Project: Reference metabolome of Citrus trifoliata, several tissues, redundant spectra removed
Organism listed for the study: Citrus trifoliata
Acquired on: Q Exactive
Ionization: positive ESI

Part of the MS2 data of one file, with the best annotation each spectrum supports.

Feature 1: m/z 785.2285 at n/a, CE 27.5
(91.055, 3) | (119.049, 6) [C8H7O+] | (147.044, 4) [C9H7O2+] | (153.018, 5) [C7H5O4+] | (175.039, 8) [C10H7O3+] | (207.065, 17) [C11H11O4+] | (271.060, 100) [C15H11O5+] | (353.123, 4) [C17H21O8+]
ID: Composition C38H41O18+; not identified further. Likely class: Flavonoids. (p = 1.00)

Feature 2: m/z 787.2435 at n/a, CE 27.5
(83.050, 13) [C5H7O+] | (91.055, 19) [C7H7+] | (119.049, 36) [C8H7O+] | (147.044, 29) [C9H7O2+] | (153.018, 12) [C7H5O4+] | (167.071, 10) [C9H11O3+] | (175.039, 51) [C10H7O3+] | (207.065, 100) [C11H11O4+] | (271.060, 11) [C15H11O5+] | (353.123, 37) [C17H21O8+]
ID: Composition C38H43O18+; not identified further. Likely class: Flavonoids. (p = 0.97)

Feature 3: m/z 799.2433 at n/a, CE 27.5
(91.055, 4) | (119.049, 6) [C8H7O+] | (147.044, 5) [C9H7O2+] | (175.039, 11) [C10H7O3+] | (207.065, 24) [C11H11O4+] | (242.057, 14) [C14H10O4+•] | (270.052, 12) [C15H10O5+•] | (285.076, 100) [C16H13O5+] | (286.079, 4) | (353.123, 7) [C17H21O8+]
ID: Composition C39H43O18+; not identified further. Likely class: Flavonoids. (p = 1.00)

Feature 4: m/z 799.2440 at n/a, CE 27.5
(85.029, 7) [C4H5O2+] | (91.055, 10) [C7H7+] | (119.049, 16) [C8H7O+] | (147.044, 14) [C9H7O2+] | (175.039, 26) [C10H7O3+] | (207.065, 61) [C11H11O4+] | (242.057, 13) [C14H10O4+•] | (270.052, 11) [C15H10O5+•] | (271.060, 22) [C15H11O5+] | (285.076, 100) [C16H13O5+]
ID: Composition C39H43O18+; not identified further. Likely class: Flavonoids. (p = 1.00)

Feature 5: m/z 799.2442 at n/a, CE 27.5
(119.049, 4) [C8H7O+] | (147.044, 4) | (175.039, 7) [C10H7O3+] | (207.065, 15) [C11H11O4+] | (242.057, 13) [C14H10O4+•] | (270.052, 11) [C15H10O5+•] | (285.076, 100) [C16H13O5+] | (353.123, 3)
ID: Composition C39H43O18+; not identified further. Likely class: Flavonoids. (p = 1.00)
